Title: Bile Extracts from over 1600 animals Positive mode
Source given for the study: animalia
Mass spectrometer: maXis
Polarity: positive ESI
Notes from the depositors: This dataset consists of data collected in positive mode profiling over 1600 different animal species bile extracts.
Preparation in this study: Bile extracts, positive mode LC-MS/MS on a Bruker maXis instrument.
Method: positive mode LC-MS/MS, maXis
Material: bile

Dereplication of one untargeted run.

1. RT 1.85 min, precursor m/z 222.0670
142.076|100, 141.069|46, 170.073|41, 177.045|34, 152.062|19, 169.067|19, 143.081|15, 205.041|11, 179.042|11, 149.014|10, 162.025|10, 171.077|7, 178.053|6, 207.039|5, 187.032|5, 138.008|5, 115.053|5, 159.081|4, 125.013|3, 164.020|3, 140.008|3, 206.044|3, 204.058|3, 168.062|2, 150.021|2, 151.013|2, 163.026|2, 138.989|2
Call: Composition C12H13ClNO+; not identified further. Likely class: Benzene and substituted derivatives.
Peak formulas, by exact mass: 115.053 C9H7+; 141.069 C11H9+ (CH4ClNO lost); 149.014 C9H6Cl+ (C3H7NO lost); 177.045 C11H10Cl+ (CH3NO lost); 187.032 C12H8Cl+ (H2O + NH3 lost); 205.041 C12H10ClO+ (NH3 lost)

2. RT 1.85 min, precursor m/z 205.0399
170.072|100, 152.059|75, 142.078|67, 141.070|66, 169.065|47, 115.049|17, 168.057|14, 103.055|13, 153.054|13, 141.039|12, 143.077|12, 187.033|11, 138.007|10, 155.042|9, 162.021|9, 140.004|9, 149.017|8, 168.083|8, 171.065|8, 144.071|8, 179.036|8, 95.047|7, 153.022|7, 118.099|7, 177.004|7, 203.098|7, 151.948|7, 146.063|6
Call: Composition C12H10ClO+; not identified further. This ion alone may not settle the call.
Peak formulas, by exact mass: 103.055 C8H7+; 141.070 C11H9+ (CHClO lost); 169.065 C12H9O+ (HCl lost)

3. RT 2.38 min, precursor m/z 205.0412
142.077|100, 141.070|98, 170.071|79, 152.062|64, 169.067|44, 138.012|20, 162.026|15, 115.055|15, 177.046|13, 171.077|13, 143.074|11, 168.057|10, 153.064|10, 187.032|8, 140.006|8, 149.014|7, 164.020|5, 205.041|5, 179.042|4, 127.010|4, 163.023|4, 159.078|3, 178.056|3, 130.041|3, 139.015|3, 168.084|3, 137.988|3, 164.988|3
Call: Composition C12H10ClO+; not identified further.
Peak formulas, by exact mass: 115.055 C9H7+ (C3H3ClO lost); 141.070 C11H9+ (CHClO lost); 149.014 C9H6Cl+ (C3H4O lost); 177.046 C11H10Cl+ (CO lost); 187.032 C12H8Cl+ (H2O lost); 205.041 C12H10ClO+ precursor
Ranked candidates: Clc1ccccc1C=Cc1ccco1 as [M+H]+ (in silico) (13%); 1-(7-chloro-1-benzofuran-2-yl)but-3-en-1-ol, C=CCC(O)c1cc2cccc(Cl)c2o1 as [M+H-H2O]+ (9%); 2-[(E)-2-(4-chlorophenyl)ethenyl]furan, Clc1ccc(C=Cc2ccco2)cc1 as [M+H]+ (8%); (7-chloro-1-benzofuran-2-yl)-cyclopropylmethanol, OC(c1cc2cccc(Cl)c2o1)C1CC1 as [M+H-H2O]+ (7%); something else (63%)

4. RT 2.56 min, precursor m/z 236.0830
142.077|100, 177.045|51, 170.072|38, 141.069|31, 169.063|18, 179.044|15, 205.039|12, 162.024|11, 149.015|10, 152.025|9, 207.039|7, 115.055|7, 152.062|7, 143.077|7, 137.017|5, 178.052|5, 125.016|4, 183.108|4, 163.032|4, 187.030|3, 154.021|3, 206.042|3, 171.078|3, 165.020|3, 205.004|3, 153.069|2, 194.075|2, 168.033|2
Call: C13H15ClNO+; most likely C13H14ClNO as [M+H]+. No structure assigned. Likely class: Benzene and substituted derivatives.
Peak formulas, by exact mass: 115.055 C9H7+; 125.016 C7H6Cl+; 141.069 C11H9+ (C2H6ClNO lost); 149.015 C9H6Cl+ (C4H9NO lost); 152.025 C8H7ClN+ (C5H8O lost); 170.072 C9H13ClN+ (C4H2O lost); 177.045 C11H10Cl+ (C2H5NO lost)
Ranked candidates for C13H14ClNO [M+H]+: 6-(2-chlorophenyl)-6-(methylamino)cyclohex-2-en-1-one, CNC1(c2ccccc2Cl)CCC=CC1=O (52%); something else (48%)

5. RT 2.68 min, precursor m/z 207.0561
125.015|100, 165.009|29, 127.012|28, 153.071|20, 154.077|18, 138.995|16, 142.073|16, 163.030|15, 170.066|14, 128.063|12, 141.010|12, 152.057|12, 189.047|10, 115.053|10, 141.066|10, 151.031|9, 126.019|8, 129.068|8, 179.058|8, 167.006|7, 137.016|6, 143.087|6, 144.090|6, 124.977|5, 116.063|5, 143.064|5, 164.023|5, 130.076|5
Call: Composition C12H12ClO+; not identified further. This ion alone may not settle the call.
Peak formulas, by exact mass: 125.015 C7H6Cl+ (C5H6O lost); 129.068 C10H9+ (C2H3ClO lost); 137.016 C8H6Cl+ (C4H6O lost); 138.995 C7H4ClO+ (C5H8 lost); 141.010 C7H6ClO+ (C5H6 lost); 151.031 C9H8Cl+ (C3H4O lost); 153.071 C12H9+ (H3ClO lost); 163.030 C10H8Cl+ (C2H4O lost); 165.009 C9H6ClO+ (C3H6 lost); 189.047 C12H10Cl+ (H2O lost)

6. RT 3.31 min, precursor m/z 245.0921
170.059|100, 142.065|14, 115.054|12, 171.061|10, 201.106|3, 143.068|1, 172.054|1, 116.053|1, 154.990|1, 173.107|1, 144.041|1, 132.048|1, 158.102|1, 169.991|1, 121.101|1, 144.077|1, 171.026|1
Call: C13H13N2O3+; most likely C13H12N2O3 as [M+H]+. No structure assigned. Likely class: Carboxylic acids and derivatives.
Peak formulas, by exact mass: 115.054 C9H7+; 142.065 C10H8N+; 170.059 C11H8NO+ (C2H5NO2 lost)
Ranked candidates for C13H12N2O3 [M+H]+: Indolyl-3-acryloylglycine, O=C(O)CNC(=O)C=Cc1c[nH]c2ccccc12 (30%); 2-[3-(1H-indol-2-yl)prop-2-enoylamino]acetic acid, O=C(O)CNC(=O)C=Cc1cc2ccccc2[nH]1 (18%); something else (52%)

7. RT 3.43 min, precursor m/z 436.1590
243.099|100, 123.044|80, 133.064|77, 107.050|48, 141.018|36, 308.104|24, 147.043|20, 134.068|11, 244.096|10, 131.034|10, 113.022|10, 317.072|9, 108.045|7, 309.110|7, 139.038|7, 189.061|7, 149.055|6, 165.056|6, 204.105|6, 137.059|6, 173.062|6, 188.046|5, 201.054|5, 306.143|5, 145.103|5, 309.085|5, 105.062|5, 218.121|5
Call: C21H26NO9+; most likely C21H22O9 as [M+NH4]+. No structure assigned. Likely class: Isoflavonoids.
Peak formulas, by exact mass: 113.022 C5H5O3+; 123.044 C7H7O2+; 131.034 C5H7O4+; 133.064 C9H9O+; 137.059 C8H9O2+; 139.038 C7H7O3+; 141.018 C6H5O4+; 147.043 C9H7O2+; 201.054 C12H9O3+; 243.099 C15H15O3+; 244.096 C14H14NO3+
Ranked candidates for C21H22O9 [M+NH4]+: Equol 7-O-glucuronide, O=C(O)C1OC(Oc2ccc3c(c2)OCC(c2ccc(O)cc2)C3)C(O)C(O)C1O (26%); Equol 4'-O-glucuronide, O=C(O)C1OC(Oc2ccc(C3COc4cc(O)ccc4C3)cc2)C(O)C(O)C1O (9%); something else (65%)

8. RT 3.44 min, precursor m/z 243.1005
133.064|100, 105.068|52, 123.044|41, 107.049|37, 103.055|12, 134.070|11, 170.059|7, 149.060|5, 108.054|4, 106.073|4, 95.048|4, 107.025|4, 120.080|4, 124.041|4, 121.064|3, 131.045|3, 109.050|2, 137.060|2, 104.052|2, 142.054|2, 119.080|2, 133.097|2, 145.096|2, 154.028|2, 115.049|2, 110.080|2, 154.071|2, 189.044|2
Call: Composition C15H15O3+; not identified further. Likely class: Isoflavonoids.
Peak formulas, by exact mass: 95.048 C6H7O+; 105.068 C8H9+; 107.049 C7H7O+; 123.044 C7H7O2+; 133.064 C9H9O+; 149.060 C9H9O2+ (C6H6O lost)

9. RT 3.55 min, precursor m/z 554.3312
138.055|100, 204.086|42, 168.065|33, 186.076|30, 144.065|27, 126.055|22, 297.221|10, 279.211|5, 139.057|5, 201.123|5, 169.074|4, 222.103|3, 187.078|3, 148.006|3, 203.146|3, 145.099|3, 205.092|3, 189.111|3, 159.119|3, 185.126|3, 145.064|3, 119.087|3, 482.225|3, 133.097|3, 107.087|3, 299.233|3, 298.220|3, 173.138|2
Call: Composition C29H48NO9+; not identified further.
Peak formulas, by exact mass: 126.055 C6H8NO2+; 138.055 C7H8NO2+; 144.065 C6H10NO3+; 168.065 C8H10NO3+; 186.076 C8H12NO4+; 204.086 C8H14NO5+; 279.211 C21H27+; 297.221 C21H29O+

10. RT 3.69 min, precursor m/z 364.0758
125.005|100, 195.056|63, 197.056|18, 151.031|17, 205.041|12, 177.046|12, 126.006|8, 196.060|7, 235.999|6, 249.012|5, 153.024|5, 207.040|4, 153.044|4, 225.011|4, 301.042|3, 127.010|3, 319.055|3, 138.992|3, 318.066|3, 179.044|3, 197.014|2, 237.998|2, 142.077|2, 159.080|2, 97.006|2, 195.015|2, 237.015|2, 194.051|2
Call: Formula only (level 4): C16H14FN3O4S, [M+H]+.
Peak formulas, by exact mass: 125.005 C6H5OS+; 177.046 C9H6FN2O+; 195.056 C9H8FN2O2+; 197.056 C8H9N2O4+; 235.999 C10H6NO4S+

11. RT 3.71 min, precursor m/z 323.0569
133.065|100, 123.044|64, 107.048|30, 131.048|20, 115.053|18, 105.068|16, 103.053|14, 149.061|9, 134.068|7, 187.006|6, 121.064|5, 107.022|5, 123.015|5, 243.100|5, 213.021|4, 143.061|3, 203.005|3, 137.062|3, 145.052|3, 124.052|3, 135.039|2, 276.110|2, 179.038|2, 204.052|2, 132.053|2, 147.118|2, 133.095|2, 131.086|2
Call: C15H15O6S+; most likely C15H14O6S as [M+H]+. No structure assigned.
Peak formulas, by exact mass: 103.053 C8H7+; 105.068 C8H9+; 107.048 C7H7O+; 115.053 C9H7+; 121.064 C8H9O+; 123.044 C7H7O2+; 131.048 C9H7O+; 133.065 C9H9O+; 149.061 C9H9O2+; 187.006 C7H7O4S+; 243.100 C15H15O3+ (SO3 lost)
Ranked candidates for C15H14O6S [M+H]+: O=S(=O)(O)Oc1ccc(C2COc3cc(O)ccc3C2)cc1 (31%); something else (69%)

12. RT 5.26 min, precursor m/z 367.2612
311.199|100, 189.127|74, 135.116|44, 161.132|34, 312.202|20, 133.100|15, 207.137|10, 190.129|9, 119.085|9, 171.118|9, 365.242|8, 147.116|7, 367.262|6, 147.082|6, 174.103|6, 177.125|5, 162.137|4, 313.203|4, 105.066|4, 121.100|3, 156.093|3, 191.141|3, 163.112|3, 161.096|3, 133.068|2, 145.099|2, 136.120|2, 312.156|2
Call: Composition C25H35O2+; not identified further.
Peak formulas, by exact mass: 119.085 C9H11+; 133.100 C10H13+; 135.116 C10H15+; 147.116 C11H15+; 161.132 C12H17+; 189.127 C13H17O+; 207.137 C13H19O2+; 311.199 C21H27O2+ (C4H8 lost); 367.262 C25H35O2+ precursor

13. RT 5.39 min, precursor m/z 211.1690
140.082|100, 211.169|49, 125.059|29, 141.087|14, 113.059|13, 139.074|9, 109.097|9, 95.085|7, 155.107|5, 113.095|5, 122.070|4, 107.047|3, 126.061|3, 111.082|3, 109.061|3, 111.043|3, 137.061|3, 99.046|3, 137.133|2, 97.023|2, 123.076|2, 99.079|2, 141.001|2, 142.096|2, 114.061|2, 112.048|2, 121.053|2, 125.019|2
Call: Composition C13H23O2+; not identified further.
Peak formulas, by exact mass: 95.085 C7H11+; 113.059 C6H9O2+ (C7H14 lost); 113.095 C7H13O+ (C6H10O lost); 125.059 C7H9O2+ (C6H14 lost); 139.074 C8H11O2+ (C5H12 lost); 155.107 C9H15O2+ (C4H8 lost); 211.169 C13H23O2+ precursor
Ranked candidates for C13H22O2 [M+H]+: Terpinyl propionate, CCC(=O)OC(C)(C)C1CC=C(C)CC1 (9%); 5-methyl-3-(5-methylheptyl)furan-2(5H)-one, CCC(C)CCCCC1=CC(C)OC1=O (5%); 1,5-Dimethyl-1-vinylhex-4-enyl propionate, C=CC(C)(CCC=C(C)C)OC(=O)CC (4%); something else (82%)

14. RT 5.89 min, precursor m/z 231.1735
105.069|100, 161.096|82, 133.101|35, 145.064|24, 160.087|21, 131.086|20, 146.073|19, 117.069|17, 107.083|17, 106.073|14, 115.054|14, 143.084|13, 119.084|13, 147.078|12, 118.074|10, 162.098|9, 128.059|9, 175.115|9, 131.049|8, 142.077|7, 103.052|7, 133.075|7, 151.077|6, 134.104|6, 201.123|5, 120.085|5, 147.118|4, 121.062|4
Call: Composition C16H23O+; not identified further.
Peak formulas, by exact mass: 105.069 C8H9+; 115.054 C9H7+; 117.069 C9H9+; 119.084 C9H11+; 131.049 C9H7O+; 131.086 C10H11+; 133.101 C10H13+ (C6H10O lost); 143.084 C11H11+ (C5H12O lost); 145.064 C10H9O+ (C6H14 lost); 161.096 C11H13O+ (C5H10 lost)

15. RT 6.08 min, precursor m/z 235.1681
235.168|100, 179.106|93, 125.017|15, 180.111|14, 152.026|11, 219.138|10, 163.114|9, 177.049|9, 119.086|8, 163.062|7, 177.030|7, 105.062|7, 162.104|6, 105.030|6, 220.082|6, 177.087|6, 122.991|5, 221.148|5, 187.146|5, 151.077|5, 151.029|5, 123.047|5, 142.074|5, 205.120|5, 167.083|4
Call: C15H23O2+; most likely C15H22O2 as [M+H]+. No structure assigned.
Peak formulas, by exact mass: 119.086 C9H11+; 179.106 C11H15O2+ (C4H8 lost); 187.146 C14H19+ (CH4O2 lost); 205.120 C13H17O2+ (C2H6 lost); 219.138 C14H19O2+ (CH4 lost); 235.168 C15H23O2+ precursor

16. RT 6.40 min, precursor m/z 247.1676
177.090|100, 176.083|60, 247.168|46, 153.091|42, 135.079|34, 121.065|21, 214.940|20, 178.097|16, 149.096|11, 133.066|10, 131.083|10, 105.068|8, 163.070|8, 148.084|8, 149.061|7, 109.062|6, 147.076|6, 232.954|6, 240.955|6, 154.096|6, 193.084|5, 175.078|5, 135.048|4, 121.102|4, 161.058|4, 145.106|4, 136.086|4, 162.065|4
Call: Composition C16H23O2+; not identified further.
Peak formulas, by exact mass: 105.068 C8H9+; 121.065 C8H9O+; 135.079 C9H11O+; 149.096 C10H13O+ (C6H10O lost); 153.091 C9H13O2+ (C7H10 lost); 177.090 C11H13O2+ (C5H10 lost); 247.168 C16H23O2+ precursor

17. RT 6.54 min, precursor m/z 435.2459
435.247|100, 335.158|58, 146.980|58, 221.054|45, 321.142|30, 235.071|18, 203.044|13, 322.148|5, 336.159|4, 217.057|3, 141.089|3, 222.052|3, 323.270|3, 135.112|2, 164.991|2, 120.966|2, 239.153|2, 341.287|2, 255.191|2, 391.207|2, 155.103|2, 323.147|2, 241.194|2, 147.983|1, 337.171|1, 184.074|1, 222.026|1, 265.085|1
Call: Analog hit: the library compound | CCCCOCCOP(=O)(OCCOCCCC)OCCOCCC(C)O | [M+Na]+ | delta -1.9793 | +CH2 -O. Likely C19H41O7P, observed as [M+Na]+. The scaffold is a hypothesis.
Peak formulas, by exact mass: 141.089 C6H14NaO2+; 146.980 C2H5NaO4P+; 155.103 C7H16NaO2+; 164.991 C2H7NaO5P+; 203.044 C6H13NaO4P+; 221.054 C6H15NaO5P+; 255.191 C13H28NaO3+; 321.142 C12H27NaO6P+; 335.158 C13H29NaO6P+; 435.247 C19H41NaO7P+ precursor

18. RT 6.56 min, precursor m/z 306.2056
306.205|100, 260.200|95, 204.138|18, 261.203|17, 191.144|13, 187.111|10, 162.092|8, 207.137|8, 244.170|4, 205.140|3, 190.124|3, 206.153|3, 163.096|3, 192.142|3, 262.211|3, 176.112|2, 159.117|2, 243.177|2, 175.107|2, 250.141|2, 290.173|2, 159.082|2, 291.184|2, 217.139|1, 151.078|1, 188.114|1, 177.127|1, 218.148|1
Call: C18H28NO3+; most likely C18H27NO3 as [M+H]+. No structure assigned.
Peak formulas, by exact mass: 162.092 C10H12NO+; 187.111 C13H15O+; 191.144 C13H19O+; 204.138 C13H18NO+; 207.137 C13H19O2+ (C5H9NO lost); 244.170 C16H22NO+ (C2H6O2 lost); 260.200 C17H26NO+ (CH2O2 lost); 306.205 C18H28NO3+ precursor

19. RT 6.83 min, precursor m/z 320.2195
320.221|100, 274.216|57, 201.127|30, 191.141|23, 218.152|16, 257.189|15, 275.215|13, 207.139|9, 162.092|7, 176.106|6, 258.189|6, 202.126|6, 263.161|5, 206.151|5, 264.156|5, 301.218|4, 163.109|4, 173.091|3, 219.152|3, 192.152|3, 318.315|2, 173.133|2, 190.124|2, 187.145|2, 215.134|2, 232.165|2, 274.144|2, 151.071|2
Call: C19H30NO3+; most likely C19H29NO3 as [M+H]+. No structure assigned. Likely class: Carboxylic acids and derivatives.
Peak formulas, by exact mass: 162.092 C10H12NO+; 173.133 C13H17+; 176.106 C11H14NO+; 190.124 C12H16NO+; 191.141 C13H19O+; 201.127 C14H17O+; 207.139 C13H19O2+; 218.152 C14H20NO+; 257.189 C18H25O+ (CH5NO2 lost); 263.161 C16H23O3+ (C3H7N lost); 274.216 C18H28NO+ (CH2O2 lost); 320.221 C19H30NO3+ precursor
Ranked candidates for C19H29NO3 [M+H]+: CC(C)(C)c1cc(C2CCNC2C(=O)O)cc(C(C)(C)C)c1O (17%); something else (83%)

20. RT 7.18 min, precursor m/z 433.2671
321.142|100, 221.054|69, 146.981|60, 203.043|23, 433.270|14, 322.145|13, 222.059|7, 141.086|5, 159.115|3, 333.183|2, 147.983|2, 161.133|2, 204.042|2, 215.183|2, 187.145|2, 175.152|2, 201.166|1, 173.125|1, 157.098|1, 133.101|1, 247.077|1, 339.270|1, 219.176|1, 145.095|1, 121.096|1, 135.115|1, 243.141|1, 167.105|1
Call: C20H43NaO6P+; most likely C20H43O6P as [M+Na]+. No structure assigned. Likely class: Organic phosphoric acids and derivatives.
Peak formulas, by exact mass: 146.981 C2H5NaO4P+; 203.043 C6H13NaO4P+; 221.054 C6H15NaO5P+; 321.142 C12H27NaO6P+; 433.270 C20H43NaO6P+ precursor
Ranked candidates for C20H43O6P [M+Na]+: CCCCCCCCOP(=O)(OCCOCCCC)OCCOCCCC (in silico) (8%); CCCCOCCOP(=O)(OCCOCCCC)OCC(CC)CCCC (in silico) (8%); something else (84%)

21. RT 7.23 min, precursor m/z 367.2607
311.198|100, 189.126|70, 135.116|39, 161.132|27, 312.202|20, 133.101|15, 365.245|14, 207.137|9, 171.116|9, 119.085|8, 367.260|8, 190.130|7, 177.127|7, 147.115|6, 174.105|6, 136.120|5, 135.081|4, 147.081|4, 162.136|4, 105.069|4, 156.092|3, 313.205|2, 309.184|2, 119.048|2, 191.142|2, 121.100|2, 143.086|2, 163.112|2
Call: Composition C25H35O2+; not identified further.
Peak formulas, by exact mass: 119.085 C9H11+; 133.101 C10H13+; 135.081 C9H11O+; 135.116 C10H15+; 147.081 C10H11O+; 147.115 C11H15+; 161.132 C12H17+; 171.116 C13H15+; 177.127 C12H17O+; 189.126 C13H17O+; 207.137 C13H19O2+; 311.198 C21H27O2+ (C4H8 lost); 367.260 C25H35O2+ precursor

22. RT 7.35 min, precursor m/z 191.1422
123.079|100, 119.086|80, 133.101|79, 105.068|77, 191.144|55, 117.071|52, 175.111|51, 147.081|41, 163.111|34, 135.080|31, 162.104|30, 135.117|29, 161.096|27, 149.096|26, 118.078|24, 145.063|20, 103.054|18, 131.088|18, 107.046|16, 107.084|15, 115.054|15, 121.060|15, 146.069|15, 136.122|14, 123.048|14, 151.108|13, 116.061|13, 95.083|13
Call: Composition C13H19O+; not identified further.
Peak formulas, by exact mass: 103.054 C8H7+ (C5H12O lost); 117.071 C9H9+ (C4H10O lost); 119.086 C9H11+ (C4H8O lost); 123.079 C8H11O+ (C5H8 lost); 133.101 C10H13+ (C3H6O lost); 135.080 C9H11O+ (C4H8 lost); 135.117 C10H15+ (C3H4O lost); 147.081 C10H11O+ (C3H8 lost); 149.096 C10H13O+ (C3H6 lost); 161.096 C11H13O+ (C2H6 lost); 163.111 C11H15O+ (C2H4 lost); 175.111 C12H15O+ (CH4 lost); 191.144 C13H19O+ precursor
